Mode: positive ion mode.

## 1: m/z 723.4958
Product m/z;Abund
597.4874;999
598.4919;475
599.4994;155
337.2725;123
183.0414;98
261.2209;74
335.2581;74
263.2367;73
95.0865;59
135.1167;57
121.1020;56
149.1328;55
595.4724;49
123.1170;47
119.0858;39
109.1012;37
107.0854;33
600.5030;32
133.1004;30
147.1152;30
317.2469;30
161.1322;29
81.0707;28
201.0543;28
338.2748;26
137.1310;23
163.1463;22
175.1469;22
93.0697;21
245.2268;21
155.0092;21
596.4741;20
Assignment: C41H72O8P+; most likely C41H71O8P as [M+H]+. No structure assigned. (p = 0.99). It comes off at 8.6 min.
Annotated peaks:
  597.4874 C39H65O4+
  595.4724 C39H63O4+
  335.2581 C21H35O3+
  263.2367 C18H31O+
  261.2209 C18H29O+
  183.0414 C5H12O5P+
  149.1328 C11H17+
  135.1167 C10H15+
  123.1170 C9H15+
  121.1020 C9H13+
  95.0865 C7H11+
Structure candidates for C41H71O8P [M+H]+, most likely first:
  30% CCC=CCC=CCC=CCCCCCCCC(=O)OC(COC(=O)CCCCCCCC=CCC=CCCCCC)COP(=O)(O)OCC
  70% not listed

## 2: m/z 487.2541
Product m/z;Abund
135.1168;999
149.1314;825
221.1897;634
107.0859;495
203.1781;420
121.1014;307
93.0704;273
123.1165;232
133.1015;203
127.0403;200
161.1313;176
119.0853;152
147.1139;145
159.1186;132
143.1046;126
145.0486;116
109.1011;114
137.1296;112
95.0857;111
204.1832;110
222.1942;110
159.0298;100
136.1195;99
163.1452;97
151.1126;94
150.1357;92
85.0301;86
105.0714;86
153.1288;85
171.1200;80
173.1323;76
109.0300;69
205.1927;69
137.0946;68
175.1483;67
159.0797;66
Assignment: Ion formula C24H39O10+; adduct and structure open. (p = 0.99). It comes off at 5.6 min.
Annotated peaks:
  221.1897 C15H25O+
  175.1483 C13H19+
  173.1323 C13H17+
  159.0797 C11H11O+
  159.0298 C6H7O5+
  151.1126 C10H15O+
  145.0486 C6H9O4+
  135.1168 C10H15+
  133.1015 C10H13+
  123.1165 C9H15+
  121.1014 C9H13+
  119.0853 C9H11+
  109.1011 C8H13+
  107.0859 C8H11+
  95.0857 C7H11+
  93.0704 C7H9+

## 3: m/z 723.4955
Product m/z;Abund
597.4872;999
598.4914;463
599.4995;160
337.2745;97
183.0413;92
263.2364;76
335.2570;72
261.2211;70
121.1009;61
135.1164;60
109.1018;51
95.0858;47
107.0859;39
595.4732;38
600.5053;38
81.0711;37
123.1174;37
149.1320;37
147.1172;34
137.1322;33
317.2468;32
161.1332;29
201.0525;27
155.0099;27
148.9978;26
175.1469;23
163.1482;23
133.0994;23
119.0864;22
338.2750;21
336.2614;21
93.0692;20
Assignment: C41H72O8P+; most likely C41H71O8P as [M+H]+. No structure assigned. (p = 0.99). It comes off at 9.2 min.
Annotated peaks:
  597.4872 C39H65O4+
  337.2745 C21H37O3+
  263.2364 C18H31O+
  261.2211 C18H29O+
  183.0413 C5H12O5P+
  135.1164 C10H15+
  121.1009 C9H13+
  109.1018 C8H13+
  95.0858 C7H11+
Structure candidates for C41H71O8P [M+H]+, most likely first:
  30% CCC=CCC=CCC=CCCCCCCCC(=O)OC(COC(=O)CCCCCCCC=CCC=CCCCCC)COP(=O)(O)OCC
  70% not listed

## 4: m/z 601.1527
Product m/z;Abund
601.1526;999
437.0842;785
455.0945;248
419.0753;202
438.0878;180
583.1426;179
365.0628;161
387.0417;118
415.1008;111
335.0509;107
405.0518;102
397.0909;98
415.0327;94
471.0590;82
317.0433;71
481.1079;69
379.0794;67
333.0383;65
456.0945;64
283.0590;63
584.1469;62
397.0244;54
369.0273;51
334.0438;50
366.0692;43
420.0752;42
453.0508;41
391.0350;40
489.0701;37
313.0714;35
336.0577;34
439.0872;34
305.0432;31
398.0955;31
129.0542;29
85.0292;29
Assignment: Vitexin-2''-O-rhamnoside, CC1OC(OC2C(c3c(O)cc(O)c4c(=O)cc(-c5ccc(O)cc5)oc34)OC(CO)C(O)C2O)C(O)C(O)C1O or a close isomer (C27H30O14, [M+Na]+). Likely class: Flavonoids. (p = 0.97). It comes off at 4.3 min.
Annotated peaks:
  601.1526 precursor
  583.1426 C27H28NaO13+
  455.0945 C21H20NaO10+
  437.0842 C21H18NaO9+
  415.1008 C19H20NaO9+
  397.0909 C21H17O8+
  379.0794 C19H16NaO7+
  369.0273 C9H14NaO14+
  365.0628 C18H14NaO7+
  313.0714 C17H13O6+
Structure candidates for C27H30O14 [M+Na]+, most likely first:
  48% Vitexin-2''-O-rhamnoside, CC1OC(OC2C(c3c(O)cc(O)c4c(=O)cc(-c5ccc(O)cc5)oc34)OC(CO)C(O)C2O)C(O)C(O)C1O
  6% isovitexin 2''-O-rhamnoside, CC1OC(OC2C(c3c(O)cc4oc(-c5ccc(O)cc5)cc(=O)c4c3O)OC(CO)C(O)C2O)C(O)C(O)C1O
  46% not listed

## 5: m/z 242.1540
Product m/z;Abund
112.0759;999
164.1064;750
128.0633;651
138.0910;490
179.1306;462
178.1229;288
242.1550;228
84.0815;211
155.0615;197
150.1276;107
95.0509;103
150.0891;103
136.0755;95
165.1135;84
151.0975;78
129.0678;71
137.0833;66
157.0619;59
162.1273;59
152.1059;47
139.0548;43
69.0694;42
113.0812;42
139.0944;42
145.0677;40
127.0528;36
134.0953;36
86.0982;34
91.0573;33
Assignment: Ion formula C16H20NO+; adduct and structure open. Likely class: Piperidines. (p = 0.98). It comes off at 6.1 min.
Annotated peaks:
  242.1550 precursor
  179.1306 C11H17NO+•
  178.1229 C11H16NO+
  164.1064 C10H14NO+
  162.1273 C11H16N+
  150.1276 C10H16N+
  139.0548 C11H7+
  138.0910 C8H12NO+
  136.0755 C8H10NO+
  112.0759 C6H10NO+
  84.0815 C5H10N+
  69.0694 C5H9+

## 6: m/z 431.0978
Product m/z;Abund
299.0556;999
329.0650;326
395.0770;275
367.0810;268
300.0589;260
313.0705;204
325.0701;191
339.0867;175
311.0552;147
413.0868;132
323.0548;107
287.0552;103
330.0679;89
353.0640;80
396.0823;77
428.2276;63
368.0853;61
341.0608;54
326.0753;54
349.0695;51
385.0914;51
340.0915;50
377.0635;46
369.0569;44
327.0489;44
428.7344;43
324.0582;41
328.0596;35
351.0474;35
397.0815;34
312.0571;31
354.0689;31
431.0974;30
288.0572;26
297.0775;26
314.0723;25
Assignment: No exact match. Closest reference: a known compound, O=C1c2c(O)cc(O)cc2OC(c2ccc(O)c(OC3OC(CO)C(O)C(O)C3O)c2)C1O ([M+H-H2O]+ 449.1078), shifted by -18.0106 (-H2O). Ion formula C21H19O10+. The formula is firmer than the structure. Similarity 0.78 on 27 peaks. It comes off at 4.2 min.
Annotated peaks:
  431.0974 precursor
  413.0868 C21H17O9+
  395.0770 C21H15O8+
  367.0810 C20H15O7+
  339.0867 C19H15O6+
  329.0650 C17H13O7+
  325.0701 C18H13O6+
  313.0705 C17H13O6+
  311.0552 C17H11O6+
  299.0556 C16H11O6+
  287.0552 C15H11O6+

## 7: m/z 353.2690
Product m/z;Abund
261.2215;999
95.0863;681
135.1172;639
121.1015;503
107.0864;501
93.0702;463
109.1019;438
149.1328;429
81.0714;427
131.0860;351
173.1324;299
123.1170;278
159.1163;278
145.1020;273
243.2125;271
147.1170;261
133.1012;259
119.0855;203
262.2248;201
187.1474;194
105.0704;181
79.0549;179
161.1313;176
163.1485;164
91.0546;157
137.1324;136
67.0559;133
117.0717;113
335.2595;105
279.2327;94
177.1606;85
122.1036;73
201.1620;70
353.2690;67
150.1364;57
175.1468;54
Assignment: Ion formula C21H37O4+; adduct and structure open. Likely class: Fatty Acyls. (p = 1.00). It comes off at 6.8 min.
Annotated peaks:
  353.2690 precursor
  279.2327 C18H31O2+
  261.2215 C18H29O+
  187.1474 C14H19+
  173.1324 C13H17+
  163.1485 C12H19+
  159.1163 C12H15+
  149.1328 C11H17+
  147.1170 C11H15+
  145.1020 C11H13+
  137.1324 C10H17+
  135.1172 C10H15+
  133.1012 C10H13+
  131.0860 C10H11+
  123.1170 C9H15+
  121.1015 C9H13+
  119.0855 C9H11+
  109.1019 C8H13+
  107.0864 C8H11+
  105.0704 C8H9+
  95.0863 C7H11+
  93.0702 C7H9+
  91.0546 C7H7+
  79.0549 C6H7+

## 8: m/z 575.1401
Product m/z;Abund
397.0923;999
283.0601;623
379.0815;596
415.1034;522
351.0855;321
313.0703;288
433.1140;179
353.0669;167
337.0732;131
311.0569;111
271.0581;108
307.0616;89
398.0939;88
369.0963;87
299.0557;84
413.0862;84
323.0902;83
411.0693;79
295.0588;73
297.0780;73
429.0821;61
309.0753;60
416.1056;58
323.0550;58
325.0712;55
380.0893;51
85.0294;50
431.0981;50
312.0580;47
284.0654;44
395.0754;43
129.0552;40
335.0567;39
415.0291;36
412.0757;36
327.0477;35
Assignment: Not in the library, but it fragments like Cassiaoccidentalin A (CC1OC(c2c(O)cc3oc(-c4ccc(O)cc4)cc(=O)c3c2O)C(OC2OC(C)C(O)C(O)C2O)C(=O)C1O) offset by +13.9793 = +O -H2. Formula C27H26O14, [M+H]+. The formula is firmer than the structure. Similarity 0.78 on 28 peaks. It comes off at 4.4 min.
Annotated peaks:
  429.0821 C21H17O10+
  415.1034 C21H19O9+
  397.0923 C21H17O8+
  379.0815 C21H15O7+
  369.0963 C20H17O7+
  351.0855 C20H15O6+
  325.0712 C18H13O6+
  323.0550 C18H11O6+
  313.0703 C17H13O6+
  309.0753 C18H13O5+
  299.0557 C16H11O6+
  283.0601 C16H11O5+
  129.0552 C6H9O3+
  85.0294 C4H5O2+

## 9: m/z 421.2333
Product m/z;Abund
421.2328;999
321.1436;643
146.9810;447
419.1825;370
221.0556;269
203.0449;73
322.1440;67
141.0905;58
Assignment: C18H39NaO7P+; most likely C18H39O7P as [M+Na]+. No structure assigned. Likely class: Organic phosphoric acids and derivatives. (p = 0.98). It comes off at 7.3 min.
Annotated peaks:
  421.2328 precursor
  321.1436 C12H27NaO6P+
  221.0556 C6H15NaO5P+
  203.0449 C6H13NaO4P+
  146.9810 C2H5NaO4P+
  141.0905 C8H13O2+
Structure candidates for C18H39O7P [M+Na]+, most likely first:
  17% Tri(butoxyethyl)phosphate, CCCCOCCOP(=O)(OCCOCCCC)OCCOCCCC
  83% not listed

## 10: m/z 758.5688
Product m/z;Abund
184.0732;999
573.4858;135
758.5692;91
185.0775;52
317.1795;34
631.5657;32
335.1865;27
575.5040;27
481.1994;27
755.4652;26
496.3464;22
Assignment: [M+H]+ of PC 34:2, C42H80NO8P (rule-based lipid annotation). Sum composition; the individual chains are not resolved. It comes off at 8.7 min.
Annotated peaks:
  758.5692 precursor
  184.0732 C5H15NO4P+

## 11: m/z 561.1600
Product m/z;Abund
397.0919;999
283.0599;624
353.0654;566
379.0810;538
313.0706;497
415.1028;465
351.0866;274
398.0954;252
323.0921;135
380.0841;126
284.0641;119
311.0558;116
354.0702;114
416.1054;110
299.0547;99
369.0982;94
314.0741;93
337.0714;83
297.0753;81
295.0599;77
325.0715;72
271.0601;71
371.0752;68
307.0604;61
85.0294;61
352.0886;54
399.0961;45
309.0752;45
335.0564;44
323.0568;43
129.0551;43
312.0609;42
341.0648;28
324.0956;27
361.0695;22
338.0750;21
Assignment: cassiaoccidentalin A, CC1OC(c2c(O)cc3oc(-c4ccc(O)cc4)cc(=O)c3c2O)C(OC2OC(C)C(O)C(O)C2O)C(=O)C1O or a close isomer (C27H28O13, [M+H]+). Likely class: Flavonoids. (p = 0.92). It comes off at 4.3 min.
Annotated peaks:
  415.1028 C21H19O9+
  397.0919 C21H17O8+
  379.0810 C21H15O7+
  371.0752 C19H15O8+
  353.0654 C19H13O7+
  351.0866 C20H15O6+
  337.0714 C19H13O6+
  325.0715 C18H13O6+
  323.0921 C19H15O5+
  313.0706 C17H13O6+
  311.0558 C17H11O6+
  309.0752 C18H13O5+
  307.0604 C18H11O5+
  299.0547 C16H11O6+
  297.0753 C17H13O5+
  295.0599 C17H11O5+
  283.0599 C16H11O5+
  271.0601 C15H11O5+
  129.0551 C6H9O3+
  85.0294 C4H5O2+
Structure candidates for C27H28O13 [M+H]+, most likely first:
  17% cassiaoccidentalin A, CC1OC(c2c(O)cc3oc(-c4ccc(O)cc4)cc(=O)c3c2O)C(OC2OC(C)C(O)C(O)C2O)C(=O)C1O
  4% CC1OC(c2c(O)cc(O)c3c(=O)cc(-c4ccc(O)cc4)oc23)C(OC2OC(C)C(O)C(O)C2O)C(=O)C1O
  79% not listed

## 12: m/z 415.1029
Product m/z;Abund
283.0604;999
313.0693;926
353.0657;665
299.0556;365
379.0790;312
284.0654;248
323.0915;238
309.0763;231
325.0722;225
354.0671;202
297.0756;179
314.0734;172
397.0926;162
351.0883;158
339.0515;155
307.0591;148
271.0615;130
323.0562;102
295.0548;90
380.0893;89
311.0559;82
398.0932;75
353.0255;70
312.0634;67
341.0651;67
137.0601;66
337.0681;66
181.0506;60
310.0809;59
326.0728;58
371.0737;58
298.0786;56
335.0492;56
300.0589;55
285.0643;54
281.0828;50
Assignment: Ion formula C21H19O9+; adduct and structure open. Likely class: Flavonoids. Possibly formed in the source. (p = 1.00) Co-elutes with scan 11, which gives this ion as a fragment: possibly formed in the source. It comes off at 4.3 min.
Annotated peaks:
  397.0926 C21H17O8+
  353.0657 C19H13O7+
  341.0651 C18H13O7+
  323.0915 C19H15O5+
  311.0559 C17H11O6+
  309.0763 C18H13O5+
  299.0556 C16H11O6+
  297.0756 C17H13O5+
  283.0604 C16H11O5+
  137.0601 C8H9O2+

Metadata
Source given for the study: food metagenome
Mass spectrometer: maXis
Study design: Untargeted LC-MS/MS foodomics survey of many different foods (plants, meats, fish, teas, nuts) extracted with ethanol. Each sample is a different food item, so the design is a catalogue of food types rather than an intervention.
Sample metadata: food type: Mushroom_plant; method: C18 RP-UHPLC, positive mode, Bruker maXis Impact; setting: food; material: mushroom plant leaf; extract: ethanol
Project: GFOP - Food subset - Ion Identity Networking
